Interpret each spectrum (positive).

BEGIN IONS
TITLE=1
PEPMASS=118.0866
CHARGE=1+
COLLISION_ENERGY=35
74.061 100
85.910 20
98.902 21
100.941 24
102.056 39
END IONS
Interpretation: Composition C5H12NO2+; not identified further. Elutes at 0.9 min.
Peaks: 74.061: C3H8NO+; 102.056: C4H8NO2+

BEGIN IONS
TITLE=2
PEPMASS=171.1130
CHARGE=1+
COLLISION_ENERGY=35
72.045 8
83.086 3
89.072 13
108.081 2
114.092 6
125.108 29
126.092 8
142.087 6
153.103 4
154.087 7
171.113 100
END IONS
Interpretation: Composition C8H15N2O2+; not identified further. Elutes at 0.9 min.
Candidates for C8H14N2O2 [M+H]+, with the chance of each: 1,5-diazecane-2,6-dione, O=C1CCCCNC(=O)CCN1, p=10%; other, p=90%
Peaks: 72.045: C3H6NO+; 83.086: C6H11+; 89.072: C3H9N2O+; 108.081: C7H10N+; 114.092: C6H12NO+; 125.108: C7H13N2+; 126.092: C7H12NO+; 142.087: C7H12NO2+; 153.103: C8H13N2O+; 154.087: C8H12NO2+; 171.113: C8H15N2O2+ precursor

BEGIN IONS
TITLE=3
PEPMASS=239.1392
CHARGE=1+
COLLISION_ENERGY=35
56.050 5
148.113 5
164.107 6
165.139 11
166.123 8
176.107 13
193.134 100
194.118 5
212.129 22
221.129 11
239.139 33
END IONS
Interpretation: Composition C12H19N2O3+; not identified further. Class: Carboxylic acids and derivatives. Elutes at 1.0 min.
Candidates for C12H18N2O3 [M+H]+, with the chance of each: O=C(O)C1C2CNCC(C2)C2CCCC(=O)N21, p=4%; 2-amino-6-(2-formyl-5-methylpyrrol-1-yl)hexanoic acid, Cc1ccc(C=O)n1CCCCC(N)C(=O)O (in silico), p=4%; O=C(O)C1CC2(CN1)CC1(CCCC1)NC2=O, p=3%; other, p=89%
Peaks: 56.050: C3H6N+; 148.113: C10H14N+; 164.107: C10H14NO+; 165.139: C10H17N2+; 166.123: C10H16NO+; 176.107: C11H14NO+; 193.134: C11H17N2O+; 194.118: C11H16NO2+; 212.129: C11H18NO3+; 221.129: C12H17N2O2+; 239.139: C12H19N2O3+ precursor

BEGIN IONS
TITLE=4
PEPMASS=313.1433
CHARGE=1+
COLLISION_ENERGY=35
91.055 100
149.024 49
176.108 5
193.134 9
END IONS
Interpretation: Not annotated. Elutes at 1.0 min.

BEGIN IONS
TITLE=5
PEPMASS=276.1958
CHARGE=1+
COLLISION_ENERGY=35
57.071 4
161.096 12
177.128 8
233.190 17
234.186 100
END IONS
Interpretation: Composition C17H26NO2+; not identified further. Elutes at 1.2 min.
Candidates for C17H25NO2 [M+H]+, with the chance of each: CC(C)(C)c1cc(C2CC(=O)N2)cc(C(C)(C)C)c1O (in silico), p=10%; 3-(3,5-ditert-butyl-2-hydroxyphenyl)prop-2-enamide, CC(C)(C)c1cc(C=CC(N)=O)c(O)c(C(C)(C)C)c1, p=3%; other, p=87%
Peaks: 57.071: C4H9+; 161.096: C11H13O+; 177.128: C12H17O+; 233.190: C16H25O+; 234.186: C15H24NO+

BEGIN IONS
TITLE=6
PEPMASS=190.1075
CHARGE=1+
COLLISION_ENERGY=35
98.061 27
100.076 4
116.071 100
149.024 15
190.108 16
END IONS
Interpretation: Composition C8H16NO4+; not identified further. Class: Carboxylic acids and derivatives. Elutes at 1.2 min.
Peaks: 98.061: C5H8NO+; 100.076: C5H10NO+; 116.071: C5H10NO2+; 190.108: C8H16NO4+ precursor

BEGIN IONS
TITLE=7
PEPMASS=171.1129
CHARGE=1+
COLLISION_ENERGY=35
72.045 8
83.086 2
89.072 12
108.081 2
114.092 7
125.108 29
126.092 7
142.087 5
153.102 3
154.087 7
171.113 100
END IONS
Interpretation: Composition C8H15N2O2+; not identified further. Elutes at 1.3 min.
Candidates for C8H14N2O2 [M+H]+, with the chance of each: 1,5-diazecane-2,6-dione, O=C1CCCCNC(=O)CCN1, p=10%; other, p=90%
Peaks: 72.045: C3H6NO+; 83.086: C6H11+; 89.072: C3H9N2O+; 108.081: C7H10N+; 114.092: C6H12NO+; 125.108: C7H13N2+; 126.092: C7H12NO+; 142.087: C7H12NO2+; 153.102: C8H13N2O+; 154.087: C8H12NO2+; 171.113: C8H15N2O2+ precursor

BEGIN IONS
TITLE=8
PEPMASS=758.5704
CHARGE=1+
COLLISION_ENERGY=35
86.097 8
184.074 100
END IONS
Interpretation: PC 34:2, C42H80NO8P, [M+H]+; phosphatidylcholine by its class-specific fragments. Elutes at 2.1 min.
Peaks: 86.097: C5H12N+; 184.074: C5H15NO4P+

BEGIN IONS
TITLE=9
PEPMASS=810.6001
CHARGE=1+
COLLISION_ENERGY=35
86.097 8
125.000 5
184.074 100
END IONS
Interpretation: PC 38:4, C46H84NO8P, [M+H]+; phosphatidylcholine by its class-specific fragments. Elutes at 2.2 min.
Peaks: 86.097: C5H12N+; 125.000: C2H6O4P+; 184.074: C5H15NO4P+

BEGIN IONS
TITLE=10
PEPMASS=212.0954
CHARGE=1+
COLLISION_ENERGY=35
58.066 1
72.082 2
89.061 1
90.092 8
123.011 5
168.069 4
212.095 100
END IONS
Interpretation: Composition C7H18NO4S+; not identified further. Class: Organic sulfonic acids and derivatives. Elutes at 2.3 min.
Peaks: 58.066: C3H8N+; 72.082: C4H10N+; 89.061: C4H9O2+; 90.092: C4H12NO+; 123.011: C3H7O3S+; 168.069: C5H14NO3S+; 212.095: C7H18NO4S+ precursor

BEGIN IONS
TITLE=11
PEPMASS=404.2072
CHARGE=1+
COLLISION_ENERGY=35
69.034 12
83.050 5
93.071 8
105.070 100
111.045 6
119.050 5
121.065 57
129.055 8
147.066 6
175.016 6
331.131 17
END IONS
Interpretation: Composition C22H30NO6+; not identified further. Elutes at 2.4 min.
Peaks: 69.034: C4H5O+; 83.050: C5H7O+; 93.071: C7H9+; 105.070: C8H9+; 111.045: C6H7O2+; 119.050: C8H7O+; 121.065: C8H9O+; 129.055: C6H9O3+; 147.066: C6H11O4+

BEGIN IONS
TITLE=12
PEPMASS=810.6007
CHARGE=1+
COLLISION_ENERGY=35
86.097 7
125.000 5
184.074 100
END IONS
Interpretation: PC 38:4, C46H84NO8P, [M+H]+; phosphatidylcholine by its class-specific fragments. Only the total of carbons and double bonds is known. Elutes at 2.5 min.
Peaks: 86.097: C5H12N+; 125.000: C2H6O4P+; 184.074: C5H15NO4P+

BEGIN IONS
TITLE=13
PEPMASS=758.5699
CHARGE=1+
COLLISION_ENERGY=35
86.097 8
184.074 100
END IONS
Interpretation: PC 34:2, C42H80NO8P, [M+H]+; phosphatidylcholine by its class-specific fragments. Elutes at 2.6 min.
Peaks: 86.097: C5H12N+; 184.074: C5H15NO4P+

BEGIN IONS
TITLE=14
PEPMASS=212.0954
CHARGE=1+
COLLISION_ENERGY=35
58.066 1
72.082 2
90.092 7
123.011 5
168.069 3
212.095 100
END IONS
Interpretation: Composition C7H18NO4S+; not identified further. Class: Organic sulfonic acids and derivatives. Elutes at 2.7 min.
Peaks: 58.066: C3H8N+; 72.082: C4H10N+; 90.092: C4H12NO+; 123.011: C3H7O3S+; 168.069: C5H14NO3S+; 212.095: C7H18NO4S+ precursor

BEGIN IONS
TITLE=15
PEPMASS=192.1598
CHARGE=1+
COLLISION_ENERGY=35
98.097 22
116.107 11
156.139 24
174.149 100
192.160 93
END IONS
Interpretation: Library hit: Triisopropanolamine; C9H21NO3; [M+H]+; CC(O)CN(CC(C)O)CC(C)O. Elutes at 2.7 min.
Peaks: 98.097: C6H12N+; 116.107: C6H14NO+; 156.139: C9H18NO+; 174.149: C9H20NO2+; 192.160: C9H22NO3+ precursor

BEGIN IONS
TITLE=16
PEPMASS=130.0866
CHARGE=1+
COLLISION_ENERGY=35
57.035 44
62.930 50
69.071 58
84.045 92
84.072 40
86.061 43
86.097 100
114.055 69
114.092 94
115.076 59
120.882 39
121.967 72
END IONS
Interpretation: Composition C6H12NO2+; not identified further. Elutes at 2.8 min.
Peaks: 57.035: C3H5O+; 69.071: C5H9+; 84.045: C4H6NO+; 86.061: C4H8NO+; 86.097: C5H12N+; 114.055: C5H8NO2+

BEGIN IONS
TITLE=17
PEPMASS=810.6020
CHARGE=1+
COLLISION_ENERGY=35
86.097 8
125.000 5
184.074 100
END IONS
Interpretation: phosphatidylcholine; PC 38:4; C46H84NO8P; [M+H]+. Elutes at 2.9 min.
Peaks: 86.097: C5H12N+; 125.000: C2H6O4P+; 184.074: C5H15NO4P+

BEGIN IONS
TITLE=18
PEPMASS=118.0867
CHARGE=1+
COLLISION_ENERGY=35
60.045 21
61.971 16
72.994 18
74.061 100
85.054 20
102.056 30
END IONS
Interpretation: Composition C5H12NO2+; not identified further. Elutes at 2.9 min.
Peaks: 60.045: C2H6NO+; 74.061: C3H8NO+; 102.056: C4H8NO2+

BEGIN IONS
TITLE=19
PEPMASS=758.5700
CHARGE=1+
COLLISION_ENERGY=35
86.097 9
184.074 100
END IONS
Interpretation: Fragments are those of a phosphatidylcholine. Mass fits PC 34:2, C42H80NO8P, as [M+H]+. Elutes at 3.0 min.
Peaks: 86.097: C5H12N+; 184.074: C5H15NO4P+

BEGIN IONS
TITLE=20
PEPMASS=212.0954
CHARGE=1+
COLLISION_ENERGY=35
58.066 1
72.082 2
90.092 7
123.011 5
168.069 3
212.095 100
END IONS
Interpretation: Composition C7H18NO4S+; not identified further. Elutes at 3.1 min.
Peaks: 58.066: C3H8N+; 72.082: C4H10N+; 90.092: C4H12NO+; 123.011: C3H7O3S+; 168.069: C5H14NO3S+; 212.095: C7H18NO4S+ precursor

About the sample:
Organism: Mus musculus
Mass spectrometer: Thermo Q Exactive Orbitrap
Material: fetal heart
Treatment: 13C-glucose infusion of dam for 3 hours
Genotype: Akita diabetic dam
Health: diabetic pregnancy (hyperglycemic)
Time: embryonic day 12
Data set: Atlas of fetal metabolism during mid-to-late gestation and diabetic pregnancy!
